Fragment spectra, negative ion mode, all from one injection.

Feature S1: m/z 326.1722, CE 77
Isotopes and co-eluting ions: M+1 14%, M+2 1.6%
59.0134;4 "C2H3O2-"|60.9928;2|61.9880;8|71.0135;3|92.0660;8|95.0613;3|107.0613;100 "C6H7N2-"|108.0649;6|128.0713;3|152.9173;4|192.1500;3|236.1395;3
ID: Ion C15H24N3O5-; neutral C15H25N3O5, RDBE 5; structure open. Elutes at 20.9 min.

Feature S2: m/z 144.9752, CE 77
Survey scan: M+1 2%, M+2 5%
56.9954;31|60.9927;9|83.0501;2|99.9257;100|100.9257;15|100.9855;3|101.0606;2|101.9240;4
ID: Not annotated. Elutes at 21.1 min.

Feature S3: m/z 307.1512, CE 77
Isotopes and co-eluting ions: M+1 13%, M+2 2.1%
71.0134;5 "C3H3O2-"|92.0656;3|101.0242;6 "C4H5O3-"|126.0558;3|145.0981;100 "C6H13N2O2-"|146.1017;8|157.0983;10 "C7H13N2O2-"|187.1086;25 "C8H15N2O3-"|229.1185;5 "C10H17N2O4-"
ID: The ion is C12H23N2O7-. Likely class: Carboxylic acids and derivatives. Elutes at 21.0 min.

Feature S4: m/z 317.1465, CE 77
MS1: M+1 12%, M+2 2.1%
50.0440;3|59.0133;17 "C2H3O2-"|59.9846;4|61.9878;8|67.0299;39 "C3H3N2-"|71.0135;8 "C3H3O2-"|74.9936;7|83.0137;5 "C4H3O2-"|85.0295;5 "C4H5O2-"|85.0404;8 "C3H5N2O-"|92.0628;12 "C7H8-•"|92.0685;11|94.0412;8 "C4H4N3-"|95.0250;12 "C4H3N2O-"|96.0565;32 "C4H6N3-"|98.0252;6 "C4H4NO2-"|112.0403;42 "C5H6NO2-"|112.0515;100 "C4H6N3O-"|113.0437;5|114.0559;7|124.0515;17 "C5H6N3O-"|125.0242;5 "C6H5O3-"|131.0824;60 "C5H11N2O2-"|139.0876;11 "C7H11N2O-"|156.0778;7 "C6H10N3O2-"|167.0823;10 "C8H11N2O2-"|185.0569;17 "C7H9N2O4-"|202.0835;30 "C7H12N3O4-"|209.1042;9 "C9H13N4O2-"|221.1050;11 "C10H13N4O2-"|227.1153;20 "C9H15N4O3-"|239.1165;6|299.1352;13 "C12H19N4O5-"|317.1451;6 "precursor"
ID: Ion C12H21N4O6-, likely [M-H]- of C12H22N4O6; structure open. Elutes at 22.0 min.
Chance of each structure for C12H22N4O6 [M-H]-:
- Imidazolone A, NC(CCCN=C1NC(=O)C(CC(O)C(O)CO)N1)C(=O)O 0.19
- NC1=NC(CC(O)C(O)CO)C(=O)N1CCCC(N)C(=O)O 0.04
- other 0.77

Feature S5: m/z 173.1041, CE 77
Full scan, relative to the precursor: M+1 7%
90.9713;3|131.0824;100 "C5H11N2O2-"|132.0861;7|154.9474;5
ID: [M-H]- of Arginine (C6H14N4O2); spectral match. N=C(N)NCCCC(N)C(=O)O. Belongs to Organic acids and derivatives / Carboxylic acids and derivatives. Elutes at 23.3 min.

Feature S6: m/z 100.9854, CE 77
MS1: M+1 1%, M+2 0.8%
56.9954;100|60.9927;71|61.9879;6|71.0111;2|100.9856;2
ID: No annotation. Elutes at 21.6 min.

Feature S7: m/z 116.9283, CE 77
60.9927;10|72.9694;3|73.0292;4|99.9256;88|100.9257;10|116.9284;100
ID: No confident match or formula. Elutes at 21.9 min.

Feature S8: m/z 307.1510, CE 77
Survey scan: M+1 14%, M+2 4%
71.0135;7 "C3H3O2-"|92.0665;2|101.0244;7 "C4H5O3-"|126.0557;3|145.0981;100 "C6H13N2O2-"|146.1020;6|157.0981;10 "C7H13N2O2-"|187.1087;27 "C8H15N2O3-"|188.1118;2|229.1189;5 "C10H17N2O4-"
ID: The ion is C12H23N2O7-. Likely class: Carboxylic acids and derivatives. Elutes at 21.2 min.

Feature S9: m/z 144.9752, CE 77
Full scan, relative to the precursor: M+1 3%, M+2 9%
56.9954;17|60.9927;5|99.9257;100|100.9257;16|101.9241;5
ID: No confident match or formula. Elutes at 21.8 min.

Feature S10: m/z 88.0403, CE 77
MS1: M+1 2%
59.0133;31 "C2H3O2-"|61.8915;14|71.0135;19 "C3H3O2-"|88.0403;100 "precursor"
ID: Ion C3H6NO2-, likely [M-H]- of C3H7NO2; structure open. Elutes at 21.4 min.
Chance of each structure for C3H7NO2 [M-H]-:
- Alanine, CC(N)C(=O)O 0.18
- other 0.82

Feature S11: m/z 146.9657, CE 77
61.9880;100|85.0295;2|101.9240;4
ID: No confident match or formula. Elutes at 22.1 min.

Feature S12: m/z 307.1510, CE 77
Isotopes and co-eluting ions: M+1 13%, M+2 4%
61.9879;2|71.0136;7 "C3H3O2-"|101.0243;6 "C4H5O3-"|126.0560;4|145.0981;100 "C6H13N2O2-"|146.1018;7|157.0981;11 "C7H13N2O2-"|187.1087;24 "C8H15N2O3-"|188.1114;2|229.1186;5 "C10H17N2O4-"
ID: The ion is C12H23N2O7-. Likely class: Carboxylic acids and derivatives. Elutes at 21.3 min.

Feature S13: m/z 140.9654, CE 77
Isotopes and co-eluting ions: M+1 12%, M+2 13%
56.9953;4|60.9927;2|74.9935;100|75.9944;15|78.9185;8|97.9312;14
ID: Not annotated. Elutes at 23.3 min.

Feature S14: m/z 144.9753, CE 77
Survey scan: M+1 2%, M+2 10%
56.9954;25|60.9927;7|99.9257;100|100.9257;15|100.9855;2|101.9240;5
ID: No confident match or formula. Elutes at 22.5 min.

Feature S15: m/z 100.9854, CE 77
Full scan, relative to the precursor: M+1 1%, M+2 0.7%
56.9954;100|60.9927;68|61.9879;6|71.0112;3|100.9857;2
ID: Not annotated. Elutes at 23.4 min.

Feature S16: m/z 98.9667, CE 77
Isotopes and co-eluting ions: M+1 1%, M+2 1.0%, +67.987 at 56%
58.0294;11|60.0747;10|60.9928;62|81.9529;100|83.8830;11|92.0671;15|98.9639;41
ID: Not annotated. Elutes at 22.5 min.

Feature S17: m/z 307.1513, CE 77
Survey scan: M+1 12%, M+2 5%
61.9880;14|71.0136;7 "C3H3O2-"|79.9572;5|92.0650;11|101.0241;6 "C4H5O3-"|102.9789;2|108.0564;3|145.0981;100 "C6H13N2O2-"|146.1013;6|152.9170;3|156.9427;3|157.0979;8 "C7H13N2O2-"|171.1104;3|187.1083;23 "C8H15N2O3-"|229.1211;4
ID: The ion is C12H23N2O7-. Likely class: Carboxylic acids and derivatives. Elutes at 21.5 min.

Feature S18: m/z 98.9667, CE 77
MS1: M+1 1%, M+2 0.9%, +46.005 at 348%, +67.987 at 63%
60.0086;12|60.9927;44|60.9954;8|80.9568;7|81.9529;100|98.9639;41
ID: Unknown. Elutes at 21.4 min.

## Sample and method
Organism listed for the study: Mus musculus
MS platform: Thermo Q Exactive Orbitrap
Sample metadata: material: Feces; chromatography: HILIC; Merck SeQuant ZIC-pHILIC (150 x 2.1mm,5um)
Dataset: Human to mouse microbiota transfer model demonstrates disease-modifying effects of the short-chain fatty acid biotherapy modified microbiota
